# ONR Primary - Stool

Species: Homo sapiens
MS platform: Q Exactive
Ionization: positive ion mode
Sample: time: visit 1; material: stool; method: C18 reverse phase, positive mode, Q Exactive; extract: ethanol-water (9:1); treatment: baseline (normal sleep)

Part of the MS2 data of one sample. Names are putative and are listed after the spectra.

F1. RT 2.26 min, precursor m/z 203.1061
strong (>30%): 203.1066 [precursor] 175.0752 [C11H11O2+ loss of C2H4]
medium (5-30%): 175.1113 [C12H15O+ loss of CO] 161.0960 [C11H13O+ loss of C2H2O] 147.0803 [C10H11O+ loss of C3H4O] 162.0677 [C10H10O2+•]
weak (<5%): 146.0725 [C10H10O+•] 143.0855 [C11H11+ loss of C2H4O2] 117.0697 [C9H9+ loss of C4H6O2] 161.0596 [C10H9O2+ loss of C3H6] 171.0799 [C12H11O+ loss of CH4O] 128.0625 91.0539 [C7H7+] 97.0282 [C5H5O2+] 188.0818 157.1003 [C12H13+ loss of CH2O2] 139.9342 61.9037 97.8687 66.0733
F2. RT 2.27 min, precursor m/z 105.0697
strong (>30%): 105.0698 [precursor]
medium (5-30%): 79.0544 [C6H7+ loss of C2H2] 103.0541 53.0391 [C4H5+ loss of C4H4]
weak (<5%): 95.0492 97.0078 58.0655
F3. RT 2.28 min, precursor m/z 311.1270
strong (>30%): 211.0752 [C14H11O2+]
medium (5-30%): 253.0858 [C16H13O3+ loss of C3H6O] 225.0908 [C15H13O2+ loss of C4H6O2] 212.0787 275.1083 255.0317 183.0802 [C13H11O+]
weak (<5%): 251.1071 [C17H15O2+ loss of C2H4O2] 249.0909 235.0760
F4. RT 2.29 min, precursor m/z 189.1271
strong (>30%): 189.1272 [precursor] 171.1167 [C13H15+ loss of H2O] 87.0441
medium (5-30%): 86.0601 156.0935 [C12H12+•] 147.1168 [C11H15+ loss of C2H2O] 147.0804 [C10H11O+ loss of C3H6] 102.1277 145.1013 [C11H13+ loss of C2H4O] 159.1167 [C12H15+ loss of CH2O] 119.0854 [C9H11+ loss of C4H6O] 174.1040 [C12H14O+•] 161.0962 [C11H13O+ loss of C2H4]
weak (<5%): 131.0853 [C10H11+ loss of C3H6O] 105.0699 [C8H9+ loss of C5H8O] 143.0855 [C11H11+ loss of C2H6O] 170.1534 69.0338 [C4H5O+] 172.1201 133.1010 [C10H13+ loss of C3H4O] 107.0854 [C8H11+ loss of C5H6O] 95.0492
F5. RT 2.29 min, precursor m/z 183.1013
strong (>30%): 137.0596 [C8H9O2+ loss of C2H6O]
medium (5-30%): 133.0648 [C9H9O+ loss of CH6O2] 105.0698 [C8H9+ loss of C2H6O3] 99.0440 [C5H7O2+ loss of C5H8O] 165.0911 [C10H13O2+ loss of H2O] 123.0438 [C7H7O2+ loss of C3H8O] 95.0491 [C6H7O+ loss of C4H8O2] 183.1037 97.0649 [C6H9O+ loss of C4H6O2] 137.0955 [C9H13O+ loss of CH2O2] 71.0495 [C4H7O+]
weak (<5%): 123.0804 [C8H11O+ loss of C2H4O2] 99.0804 95.0855 81.0699 93.0700 138.0635 155.0703 111.0806
F6. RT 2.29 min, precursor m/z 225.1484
strong (>30%): 85.0285 [C4H5O2+] 123.1168 [C9H15+]
medium (5-30%): 149.0960 [C10H13O+ loss of C3H8O2] 81.0701 [C6H9+] 207.1379 [C13H19O2+ loss of H2O] 121.1010 [C9H13+] 95.0491 [C6H7O+] 147.1167 [C11H15+ loss of C2H6O3] 107.0856 [C8H11+] 125.0594 [C7H9O2+] 123.0803 [C8H11O+] 139.0753 [C8H11O2+ loss of C5H10O] 95.0853 [C7H11+] 109.1008 [C8H13+] 109.0648 [C7H9O+]
weak (<5%): 99.0438 [C5H7O2+] 167.1071 [C10H15O2+ loss of C3H6O] 207.1013 225.1463 [precursor] 189.1264 137.0957 93.0697
F7. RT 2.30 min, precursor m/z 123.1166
strong (>30%): 81.0700 [C6H9+ loss of C3H6] 123.1167 [precursor] 95.0855 [C7H11+ loss of C2H4]
medium (5-30%): 67.0545 [C5H7+ loss of C4H8] 95.0490 79.0543 [C6H7+ loss of C3H8] 57.0703 [C4H9+ loss of C5H6] 93.0698 [C7H9+ loss of C2H6] 72.9374 55.0547 [C4H7+ loss of C5H8]
weak (<5%): 105.0334 82.0733 53.0390 105.0698 81.0337
F8. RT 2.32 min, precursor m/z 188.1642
strong (>30%): 188.1644 [precursor] 87.0441 [C4H7O2+] 86.0601 [C4H8NO+]
medium (5-30%): 102.1277 [C6H16N+ loss of C4H6O2] 171.1168 170.1539 [C10H20NO+ loss of H2O]
weak (<5%): 156.0933 147.1170 159.1165 85.1013 161.0961 145.1012

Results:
F1 (203.1061): The ion is C13H15O2+. Estimated probability 0.99.
F2 (105.0697): The ion is C8H9+. Estimated probability 1.00.
F3 (311.1270): The ion is C19H19O4+.
F4 (189.1271): The ion is C13H17O+.
F5 (183.1013): The ion is C10H15O3+. Estimated probability 1.00.
F6 (225.1484): The ion is C13H21O3+.
F7 (123.1166): The ion is C9H15+. May be an in-source fragment of F6.
F8 (188.1642): C10H22NO2+; most likely C10H21NO2 as [M+H]+. No structure assigned. Likely class: Carboxylic acids and derivatives.
Ranked candidates for C10H21NO2 [M+H]+: 4-(hexylamino)butanoic acid, CCCCCCNCCCC(=O)O 0.48; none of these 0.52
